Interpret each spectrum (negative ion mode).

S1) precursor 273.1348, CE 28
strong (>30%): 59.0140 [C2H3O2-] 273.1343 [C13H21O6- precursor]
medium (5-30%): 57.0347 [C3H5O-] 87.0088 [C3H3O3-] 99.0454 [C5H7O2-] 140.8824 184.9907 210.9297 213.0767 [C10H13O5- loss of C3H8O] 229.0168 253.1102 257.9073
Call: The ion is C13H21O6-. Confidence 0.99. Elutes at 37 s.

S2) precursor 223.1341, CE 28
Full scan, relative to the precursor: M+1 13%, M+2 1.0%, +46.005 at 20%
strong (>30%): 179.1081 [C11H15O2- loss of C2H4O] 223.1344 [C13H19O3- precursor]
medium (5-30%): 57.0348 [C3H5O-] 59.0141 [C2H3O2-] 69.0338 [C4H5O-] 81.0344 [C5H5O-] 83.0500 [C5H7O-] 85.0295 [C4H5O2-] 97.0298 [C5H5O2-] 109.0299 [C6H5O2-] 110.0379 [C6H6O2-•] 111.0452 [C6H7O2-] 123.0455 [C7H7O2-] 125.0612 [C7H9O2- loss of C6H10O] 163.1130 [C11H15O- loss of C2H4O2] 167.1079 [C10H15O2- loss of C3H4O] 177.1289 [C12H17O- loss of CH2O2] 179.0716 [C10H11O3- loss of C3H8] 181.1239 [C11H17O2- loss of C2H2O] 195.1391 [C12H19O2- loss of CO] 205.0889 205.1236 [C13H17O2- loss of H2O]
Call: The ion is C13H19O3-. Confidence 1.00. Elutes at 26 s.

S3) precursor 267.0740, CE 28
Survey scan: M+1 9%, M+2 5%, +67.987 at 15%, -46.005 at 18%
strong (>30%): 135.0317 [C5H3N4O-] 267.0736 [C10H11N4O5- precursor]
medium (5-30%): 112.9860 199.0980
weak (<5%): 167.0339 217.2336
Call: The ion is C10H11N4O5-. Confidence 0.93. Elutes at 76 s.

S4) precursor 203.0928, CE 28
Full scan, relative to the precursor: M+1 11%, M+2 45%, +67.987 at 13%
strong (>30%): 59.0141 [C2H3O2-] 83.0500 [C5H7O-] 95.0506 [C6H7O-] 123.0819 [C8H11O- loss of CH4O4] 159.1030 [C8H15O3- loss of CO2] 203.0923 [C9H15O5- precursor]
medium (5-30%): 57.0347 [C3H5O-] 69.0338 [C4H5O-] 71.0132 [C3H3O2-] 71.0495 [C4H7O-] 73.0290 [C3H5O2-] 87.0089 [C3H3O3-] 97.0661 [C6H9O-] 113.0613 [C6H9O2- loss of C3H6O3] 125.0608 [C7H9O2- loss of C2H6O3] 134.0376 [C8H6O2-•] 139.0770 [C8H11O2- loss of CH2O2 + H2O] 141.0562 [C7H9O3- loss of C2H6O2] 141.0921 [C8H13O2- loss of CH2O3] 167.0714 [C9H11O3- loss of 2 H2O] 175.1131 185.0813 [C9H13O4- loss of H2O]
Call: The ion is C9H15O5-. Confidence 0.99. Elutes at 28 s.

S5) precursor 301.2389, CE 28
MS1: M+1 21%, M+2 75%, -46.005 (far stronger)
strong (>30%): 255.2333 [C16H31O2- loss of CH2O2]
medium (5-30%): 265.1813
weak (<5%): 57.0347 59.0140 69.0335 71.0130 73.0290 81.0340 85.0291 87.0086 87.0448 111.0456 221.1907 255.2602 256.2356 257.2284 283.1906 283.2276
Call: The ion is C17H33O4-. Confidence 1.00. Elutes at 26 s.

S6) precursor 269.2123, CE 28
strong (>30%): 269.2119 [C16H29O3- precursor]
medium (5-30%): 225.2230 [C15H29O- loss of CO2]
weak (<5%): 57.0348 [C3H5O-] 59.0140 [C2H3O2-] 69.0337 [C4H5O-] 71.0131 [C3H3O2-] 71.0495 [C4H7O-] 73.0290 [C3H5O2-] 83.0501 [C5H7O-] 85.0295 [C4H5O2-] 87.0087 [C3H3O3-] 99.0455 [C5H7O2-] 109.0660 [C7H9O-] 111.0457 [C6H7O2-] 121.0662 [C8H9O-] 153.0924 [C9H13O2-] 167.1081 [C10H15O2-] 197.1909 [C13H25O- loss of C3H4O2] 207.1755 [C14H23O- loss of C2H6O2] 223.1346 251.1633 251.2005
Call: Likely formula C16H30O3 ([M-H]-, ion C16H29O3-). Confidence 0.90. Elutes at 10 s.

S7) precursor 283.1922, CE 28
strong (>30%): 283.1914 [C16H27O4- precursor]
medium (5-30%): 57.0348 [C3H5O-] 83.0499 [C5H7O-] 84.0723 136.9094 182.9221 233.0951 239.1665 [C14H23O3- loss of C2H4O] 239.2012 [C15H27O2- loss of CO2] 265.1808 [C16H25O3- loss of H2O]
Call: The ion is C16H27O4-. Confidence 0.96. Elutes at 39 s.
Possible structures for C16H28O4 [M-H]- (probability): Koninginin A, CCCCCCC1OC23OC1CCC2C(O)CCC3O (0.20); none of these (0.80)

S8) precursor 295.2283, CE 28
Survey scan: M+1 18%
strong (>30%): 295.2288 [C18H31O3- precursor]
medium (5-30%): 277.2179 [C18H29O2- loss of H2O]
weak (<5%): 57.0347 [C3H5O-] 59.0142 [C2H3O2-] 61.9882 69.0337 [C4H5O-] 71.0131 [C3H3O2-] 83.0500 [C5H7O-] 85.0295 [C4H5O2-] 87.0086 [C3H3O3-] 95.0503 [C6H7O-] 113.0976 [C7H13O-] 123.0455 [C7H7O2-] 139.0403 [C7H7O3-] 151.0411 171.1035 [C9H15O3-] 195.1389 [C12H19O2-] 230.9877 251.2025 [C16H27O2- loss of C2H4O] 251.2378 [C17H31O- loss of CO2] 277.1094 277.1833
Call: The ion is C18H31O3-. Confidence 1.00. Elutes at 15 s.

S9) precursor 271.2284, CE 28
strong (>30%): 271.2273 [C16H31O3- precursor]
medium (5-30%): 59.0139 [C2H3O2-] 87.0086 [C3H3O3-] 215.8872
weak (<5%): 57.0350 [C3H5O-] 89.0246 [C3H5O3-] 97.0660 [C6H9O-] 105.0019 209.1905 [C14H25O- loss of C2H6O2] 213.1490 [C12H21O3- loss of C4H10] 225.2227 [C15H29O- loss of CH2O2] 227.1270 253.1814
Call: The ion is C16H31O3-. Confidence 0.95. Elutes at 52 s.

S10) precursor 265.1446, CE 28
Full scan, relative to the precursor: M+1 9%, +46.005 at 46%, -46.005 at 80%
strong (>30%): 265.1447 [C15H21O4- precursor]
medium (5-30%): 57.0348 [C3H5O-] 59.0142 [C2H3O2-] 69.0338 [C4H5O-] 71.0132 [C3H3O2-] 73.0289 [C3H5O2-] 83.0502 [C5H7O-] 95.0507 [C6H7O-] 97.0298 [C5H5O2-] 107.0508 [C7H7O-] 109.0299 [C6H5O2-] 109.0664 [C7H9O-] 111.0456 [C6H7O2-] 123.0457 [C7H7O2-] 137.0615 [C8H9O2-] 177.1285 [C12H17O- loss of C3H4O3] 203.1083 [C13H15O2- loss of C2H6O2] 203.1440 [C14H19O- loss of CH2O3] 221.1178 [C13H17O3- loss of C2H4O] 221.1560 [C14H21O2- loss of CO2] 221.1916 247.1340 [C15H19O3- loss of H2O]
Call: The ion is C15H21O4-. Confidence 0.93. Elutes at 21 s.

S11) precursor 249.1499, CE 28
strong (>30%): 249.1489 [C15H21O3- precursor]
medium (5-30%): 57.0347 [C3H5O-] 59.0139 [C2H3O2-] 61.9880 69.0338 [C4H5O-] 71.0128 83.0499 [C5H7O-] 85.0294 [C4H5O2-] 93.0346 [C6H5O-] 95.0505 [C6H7O-] 97.0296 [C5H5O2-] 109.0297 [C6H5O2-] 111.0456 [C6H7O2-] 123.0450 [C7H7O2-] 135.0450 [C8H7O2-] 137.0608 [C8H9O2-] 151.0764 [C9H11O2- loss of C6H10O] 205.1234 [C13H17O2- loss of C2H4O] 205.1591 [C14H21O- loss of CO2] 221.1174 231.1030 231.1396 [C15H19O2- loss of H2O]
Call: The ion is C15H21O3-. Confidence 0.98. Elutes at 13 s.

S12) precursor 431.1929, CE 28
strong (>30%): 57.0348 [C3H5O-] 59.0142 [C2H3O2-] 87.0089 [C3H3O3-] 97.0663 [C6H9O-] 112.9860 143.0716 [C7H11O3-] 385.1888 [C19H29O8- loss of CH2O2]
medium (5-30%): 68.9948 71.0131 [C3H3O2-] 73.0289 [C3H5O2-] 89.0246 [C3H5O3-] 95.0507 [C6H7O-] 99.0454 [C5H7O2-] 101.0248 [C4H5O3-] 111.0455 [C6H7O2-] 113.0615 [C6H9O2-] 127.0405 [C6H7O3-] 139.0768 [C8H11O2-] 155.0713 [C8H11O3-] 159.0673 [C7H11O4-] 168.9897 185.0814 [C9H13O4-]
Call: The ion is C20H31O10-. Confidence 0.97. Elutes at 87 s.

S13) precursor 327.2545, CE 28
strong (>30%): 281.2492 [C18H33O2- loss of CH2O2]
medium (5-30%): 59.0142 [C2H3O2-] 282.2520 283.2439 309.2075
weak (<5%): 57.0347 71.0129 97.0656 99.0451 111.0447 113.0608 143.0717 154.9920 171.1020 215.9425 220.9834 229.1965 281.1387 281.3003 291.1949 299.2605 309.2412
Call: The ion is C19H35O4-. Confidence 1.00. Elutes at 3 s.

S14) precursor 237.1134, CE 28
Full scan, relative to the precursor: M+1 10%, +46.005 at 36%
strong (>30%): 83.0501 [C5H7O-] 237.1130 [C13H17O4- precursor]
medium (5-30%): 57.0348 [C3H5O-] 69.0337 [C4H5O-] 71.0132 [C3H3O2-] 81.0343 [C5H5O-] 85.0295 [C4H5O2-] 95.0504 [C6H7O-] 97.0300 [C5H5O2-] 109.0299 [C6H5O2-] 111.0456 [C6H7O2-] 123.0455 [C7H7O2-] 125.0247 [C6H5O3-] 126.0328 [C6H6O3-•] 139.0404 [C7H7O3- loss of C6H10O] 167.1077 [C10H15O2- loss of C3H2O2] 175.0766 [C11H11O2- loss of C2H6O2] 175.1135 [C12H15O- loss of CH2O3] 193.0876 [C11H13O3- loss of C2H4O] 193.1239 [C12H17O2- loss of CO2] 209.1187 [C12H17O3- loss of CO] 219.1031 [C13H15O3- loss of H2O]
Call: The ion is C13H17O4-. Confidence 0.99. Elutes at 9 s.

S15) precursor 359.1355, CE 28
strong (>30%): 87.0089 [C3H3O3-] 94.9253 185.0818 [C9H13O4-] 313.1305 [C15H21O7- loss of CH2O2]
medium (5-30%): 57.0349 [C3H5O-] 59.0141 [C2H3O2-] 73.0290 [C3H5O2-] 89.0248 [C3H5O3-] 96.9224 97.0299 [C5H5O2-] 97.0663 [C6H9O-] 99.0457 [C5H7O2-] 102.9575 112.9857 113.0613 [C6H9O2-] 139.0771 [C8H11O2-] 143.0720 [C7H11O3-] 154.9968 300.9648 313.0933 [C14H17O8- loss of C2H6O] 313.1653 341.1612
Call: The ion is C16H23O9-. Confidence 0.99. Elutes at 81 s.

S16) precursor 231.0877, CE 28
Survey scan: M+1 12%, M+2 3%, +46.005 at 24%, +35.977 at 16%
strong (>30%): 87.0090 [C3H3O3-] 231.0877 [C10H15O6- precursor]
medium (5-30%): 57.0350 [C3H5O-] 59.0142 [C2H3O2-] 71.0131 [C3H3O2-] 73.0289 [C3H5O2-] 89.0246 [C3H5O3-] 94.9255 97.0297 [C5H5O2-] 97.0661 [C6H9O-] 99.0456 [C5H7O2-] 113.0613 [C6H9O2-] 123.0458 [C7H7O2-] 139.0767 [C8H11O2- loss of C2H4O4] 143.0719 [C7H11O3- loss of C3H4O3] 157.9321 159.0674 [C7H11O4- loss of C3H4O2] 164.0716 175.9428 185.0456 [C8H9O5- loss of C2H6O] 186.9348 187.9415
Call: The ion is C10H15O6-. Confidence 1.00. Elutes at 85 s.

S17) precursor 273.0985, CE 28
strong (>30%): 59.0141 [C2H3O2-] 87.0090 [C3H3O3-] 213.0774 [C10H13O5- loss of C2H4O2] 273.0981 [C12H17O7- precursor]
medium (5-30%): 57.0347 [C3H5O-] 73.0287 [C3H5O2-] 83.9627 85.0294 [C4H5O2-] 97.0659 [C6H9O-] 99.0455 [C5H7O2-] 112.9857 113.0616 [C6H9O2-] 120.9087 125.0972 [C8H13O-] 143.0718 [C7H11O3-] 169.0872 [C9H13O3-] 196.9272 215.0792 215.0986 229.7407
Call: The ion is C12H17O7-. Confidence 0.99. Elutes at 73 s.

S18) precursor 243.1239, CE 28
strong (>30%): 57.0349 [C3H5O-] 59.0141 [C2H3O2-] 69.0337 [C4H5O-] 71.0131 [C3H3O2-] 73.0288 [C3H5O2-] 85.0293 [C4H5O2-] 87.0089 [C3H3O3-] 95.0508 [C6H7O-] 113.0244 [C5H5O3-] 199.0979 [C10H15O4- loss of C2H4O] 199.1340 [C11H19O3- loss of CO2] 225.1135 [C12H17O4- loss of H2O] 243.1245 [C12H19O5- precursor]
medium (5-30%): 97.0300 [C5H5O2-] 97.0662 [C6H9O-] 99.0091 [C4H3O3-] 99.0457 [C5H7O2-] 127.0405 [C6H7O3-] 134.0376 181.1230 [C11H17O2- loss of CH2O3] 207.1034 [C12H15O3- loss of 2 H2O] 215.1292 [C11H19O4- loss of CO]
Call: The ion is C12H19O5-. Confidence 0.99. Elutes at 11 s.

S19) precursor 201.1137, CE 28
strong (>30%): 59.0142 [C2H3O2-] 87.0089 [C3H3O3-] 139.1128 [C9H15O- loss of CH2O3] 201.1124 [C10H17O4- precursor]
medium (5-30%): 50.9494 57.0348 [C3H5O-] 61.9883 73.0284 99.0458 [C5H7O2-] 103.0045 [C3H3O4- loss of C7H14] 112.9228 112.9875 113.0611 [C6H9O2- loss of C4H8O2] 134.8664 136.8632 157.0874 [C8H13O3- loss of C2H4O] 183.1024 [C10H15O3- loss of H2O]
Call: The ion is C10H17O4-. Confidence 1.00. Elutes at 37 s.

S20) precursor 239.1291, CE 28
strong (>30%): 85.0295 [C4H5O2-] 239.1288 [C13H19O4- precursor]
medium (5-30%): 57.0348 [C3H5O-] 59.0141 [C2H3O2-] 68.9975 [C3HO2-] 69.0337 [C4H5O-] 71.0132 [C3H3O2-] 97.0299 [C5H5O2-] 99.0459 [C5H7O2-] 109.0297 [C6H5O2-] 111.0454 [C6H7O2-] 123.0454 [C7H7O2-] 137.0611 [C8H9O2-] 139.0406 [C7H7O3-] 141.0922 [C8H13O2- loss of C5H6O2] 151.1129 [C10H15O- loss of C3H4O3] 153.0921 [C9H13O2- loss of C4H6O2] 177.0925 [C11H13O2- loss of C2H6O2] 179.1080 [C11H15O2- loss of C2H4O2] 195.1023 [C11H15O3- loss of C2H4O] 195.1394 [C12H19O2- loss of CO2] 221.1189 [C13H17O3- loss of H2O]
Call: The ion is C13H19O4-. Confidence 1.00. Elutes at 20 s.

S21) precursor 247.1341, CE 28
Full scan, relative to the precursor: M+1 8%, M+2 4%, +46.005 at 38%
strong (>30%): 247.1342 [C15H19O3- precursor]
medium (5-30%): 57.0348 [C3H5O-] 59.0142 [C2H3O2-] 69.0337 [C4H5O-] 71.0130 [C3H3O2-] 73.0290 [C3H5O2-] 85.0295 [C4H5O2-] 87.0088 [C3H3O3-] 93.0349 [C6H5O-] 95.0504 [C6H7O-] 97.0297 [C5H5O2-] 109.0298 [C6H5O2-] 109.0661 [C7H9O-] 135.0450 [C8H7O2-] 137.0612 [C8H9O2-] 149.0616 [C9H9O2- loss of C6H10O] 149.0976 [C10H13O- loss of C5H6O2] 203.1077 [C13H15O2- loss of C2H4O] 203.1444 [C14H19O- loss of CO2] 215.7725 219.1387 [C14H19O2- loss of CO] 229.1232 [C15H17O2- loss of H2O]
Call: The ion is C15H19O3-. Confidence 0.98. Elutes at 14 s.

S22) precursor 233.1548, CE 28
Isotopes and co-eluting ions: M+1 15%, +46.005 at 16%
strong (>30%): 233.1545 [C15H21O2- precursor]
medium (5-30%): 57.0348 [C3H5O-] 59.0140 [C2H3O2-] 61.9882 69.0337 [C4H5O-] 71.0129 81.0343 [C5H5O-] 83.0499 [C5H7O-] 84.0215 93.0347 [C6H5O-] 97.0297 [C5H5O2-] 123.0456 [C7H7O2-] 135.1179 [C10H15- loss of C5H6O2] 141.0924 [C8H13O2- loss of C7H8] 185.0821 189.0923 [C12H13O2- loss of C3H8] 189.1290 [C13H17O- loss of C2H4O] 189.1650 [C14H21- loss of CO2] 205.1590 215.1441 [C15H19O- loss of H2O]
weak (<5%): 85.0292 [C4H5O2-] 95.0504 [C6H7O-]
Call: The ion is C15H21O2-. Confidence 0.99. Elutes at 19 s.

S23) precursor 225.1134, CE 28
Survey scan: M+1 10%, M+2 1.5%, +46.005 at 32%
strong (>30%): 163.1131 [C11H15O- loss of CH2O3] 181.1239 [C11H17O2- loss of CO2] 207.1031 [C12H15O3- loss of H2O] 225.1130 [C12H17O4- precursor]
medium (5-30%): 57.0349 [C3H5O-] 59.0142 [C2H3O2-] 69.0337 [C4H5O-] 71.0132 [C3H3O2-] 81.0344 [C5H5O-] 83.0500 [C5H7O-] 85.0295 [C4H5O2-] 87.0090 [C3H3O3-] 97.0299 [C5H5O2-] 99.0455 [C5H7O2-] 109.0297 [C6H5O2-] 109.0663 [C7H9O-] 111.0456 [C6H7O2-] 137.0614 [C8H9O2- loss of C4H8O2] 137.0972 [C9H13O- loss of C3H4O3] 141.0023 163.0774 [C10H11O2- loss of C2H6O2] 181.0875 [C10H13O3- loss of C2H4O]
Call: The ion is C12H17O4-. Confidence 1.00. Elutes at 7 s.

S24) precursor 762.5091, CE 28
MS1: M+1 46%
strong (>30%): 255.2332 [C16H31O2-] 327.2335 [C22H31O2-] 762.5106 [C43H73NO8P- precursor]
medium (5-30%): 124.0435 140.0120 [C2H7NO4P-] 215.8804 226.8961 229.1956 [C17H25-] 256.2347 283.2431 [C21H31-] 365.9675 577.2805 728.6456
weak (<5%): 335.7363
Call: Head-group and chain ions give phosphatidylethanolamine: PE 16:0_22:6, C43H74NO8P, [M-H]-. Double-bond positions are not determined. Elutes at 35 s.

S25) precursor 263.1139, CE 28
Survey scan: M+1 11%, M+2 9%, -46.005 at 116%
strong (>30%): 217.1083 [C10H17O5- loss of CH2O2]
medium (5-30%): 57.0348 [C3H5O-] 59.0142 [C2H3O2-] 73.0289 [C3H5O2-] 87.0088 [C3H3O3-] 89.0247 [C3H5O3-] 92.9293 97.0664 [C6H9O-] 104.9289 113.0610 [C6H9O2-] 148.9188 175.0618 [C7H11O5- loss of C4H8O2]
weak (<5%): 71.0132 [C3H3O2-] 99.0461 115.0768 [C6H11O2-] 132.9362 137.0610 159.0663 [C7H11O4-] 195.0652 217.0720 217.2267 218.1126
Call: The ion is C11H19O7-. Confidence 1.00. Elutes at 86 s.

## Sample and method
Sample origin: Mus musculus
Acquired on: Thermo Q Exactive HF hybrid Orbitrap
Study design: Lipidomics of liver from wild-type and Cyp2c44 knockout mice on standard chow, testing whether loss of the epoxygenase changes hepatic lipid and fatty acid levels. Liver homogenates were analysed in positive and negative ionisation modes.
Preparation in this study: Liver homogenised in PBS, SPLASH internal standards, Bligh-Dyer extraction, resuspended in methanol:chloroform 9:1; Vanquish UHPLC with Q Exactive HF, data-dependent acquisition, positive and negative ESI.
Material: liver
Medium: standard chow diet
Data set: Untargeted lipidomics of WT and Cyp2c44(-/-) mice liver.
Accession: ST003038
